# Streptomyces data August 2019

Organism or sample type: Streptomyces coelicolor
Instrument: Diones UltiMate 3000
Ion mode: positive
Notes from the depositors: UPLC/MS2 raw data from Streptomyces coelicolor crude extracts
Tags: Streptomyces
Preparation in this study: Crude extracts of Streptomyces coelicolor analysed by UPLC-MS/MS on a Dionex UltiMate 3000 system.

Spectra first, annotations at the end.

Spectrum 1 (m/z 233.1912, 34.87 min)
- 67.0552 ... 22 C5H7+
- 81.0708 ... 30 C6H9+
- 95.0862 ... 33 C7H11+
- 107.0861 ... 17 C8H11+
- 109.1017 ... 30 C8H13+
- 121.1016 ... 25 C9H13+
- 133.1013 ... 24 C10H13+
- 135.1170 ... 24 C10H15+ (loss of C6H10O)
- 215.1798 ... 29 C16H23+ (loss of H2O)
- 233.1901 ... 100 precursor
Spectrum 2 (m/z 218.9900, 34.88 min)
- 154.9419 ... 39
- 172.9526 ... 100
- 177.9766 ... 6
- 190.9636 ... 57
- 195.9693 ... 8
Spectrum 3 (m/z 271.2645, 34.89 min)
- 55.0553 ... 13 C4H7+
- 57.0710 ... 56 C4H9+
- 69.0708 ... 24 C5H9+
- 71.0865 ... 30 C5H11+
- 83.0864 ... 19 C6H11+
- 85.1021 ... 12 C6H13+
- 97.1018 ... 13 C7H13+
- 103.0759 ... 40 C5H11O2+
- 117.0915 ... 18 C6H13O2+
- 271.2632 ... 100 precursor
Spectrum 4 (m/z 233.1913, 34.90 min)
- 67.0552 ... 28 C5H7+
- 81.0708 ... 29 C6H9+
- 95.0863 ... 27 C7H11+
- 107.0863 ... 17 C8H11+
- 109.1018 ... 26 C8H13+
- 121.1017 ... 27 C9H13+
- 133.1014 ... 23 C10H13+
- 135.1170 ... 18 C10H15+ (loss of C6H10O)
- 215.1796 ... 27
- 233.1902 ... 100 precursor
Spectrum 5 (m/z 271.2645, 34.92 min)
- 55.0553 ... 12 C4H7+
- 57.0710 ... 58 C4H9+
- 69.0708 ... 22 C5H9+
- 71.0865 ... 31 C5H11+
- 83.0864 ... 24 C6H11+
- 85.1020 ... 14 C6H13+
- 97.1019 ... 16 C7H13+
- 103.0759 ... 39 C5H11O2+
- 117.0914 ... 22 C6H13O2+
- 271.2632 ... 100 precursor
Spectrum 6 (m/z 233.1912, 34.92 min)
- 67.0553 ... 26 C5H7+
- 81.0707 ... 28 C6H9+
- 93.0706 ... 18 C7H9+
- 95.0862 ... 31 C7H11+
- 109.1018 ... 33 C8H13+
- 121.1016 ... 24 C9H13+
- 133.1013 ... 25 C10H13+
- 135.1171 ... 22 C10H15+ (loss of C6H10O)
- 215.1797 ... 34 C16H23+ (loss of H2O)
- 233.1900 ... 100 precursor
Spectrum 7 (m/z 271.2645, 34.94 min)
- 55.0553 ... 12 C4H7+
- 57.0709 ... 53 C4H9+
- 69.0708 ... 18 C5H9+
- 71.0864 ... 28 C5H11+
- 83.0863 ... 15 C6H11+
- 85.1020 ... 14 C6H13+
- 97.1019 ... 11 C7H13+
- 103.0759 ... 34 C5H11O2+
- 117.0915 ... 19 C6H13O2+
- 271.2632 ... 100 precursor
Spectrum 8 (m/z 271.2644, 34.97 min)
- 55.0552 ... 8 C4H7+
- 57.0710 ... 51 C4H9+
- 69.0708 ... 21 C5H9+
- 71.0865 ... 30 C5H11+
- 83.0864 ... 19 C6H11+
- 85.1020 ... 15 C6H13+
- 97.1017 ... 12 C7H13+
- 103.0759 ... 35 C5H11O2+
- 117.0913 ... 17 C6H13O2+
- 271.2632 ... 100 precursor

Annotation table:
1 (233.1912): Composition C16H25O+; not identified further.
2 (218.9900): Unassigned.
3 (271.2645): C17H35O2+; most likely C17H34O2 as [M+H]+. No structure assigned.
Chance of each structure for C17H34O2 [M+H]+: Methyl hexadecanoate, CCCCCCCCCCCCCCCC(=O)OC (0.38); none of these (0.62)
4 (233.1913): Composition C16H25O+; not identified further.
5 (271.2645): C17H35O2+; most likely C17H34O2 as [M+H]+. No structure assigned.
Chance of each structure for C17H34O2 [M+H]+: Methyl hexadecanoate, CCCCCCCCCCCCCCCC(=O)OC (0.38); none of these (0.62)
6 (233.1912): Composition C16H25O+; not identified further.
7 (271.2645): C17H35O2+; most likely C17H34O2 as [M+H]+. No structure assigned. Estimated probability 0.99.
Chance of each structure for C17H34O2 [M+H]+: Methyl hexadecanoate, CCCCCCCCCCCCCCCC(=O)OC (0.38); none of these (0.62)
8 (271.2644): C17H35O2+; most likely C17H34O2 as [M+H]+. No structure assigned.
Chance of each structure for C17H34O2 [M+H]+: Methyl hexadecanoate, CCCCCCCCCCCCCCCC(=O)OC (0.38); none of these (0.62)
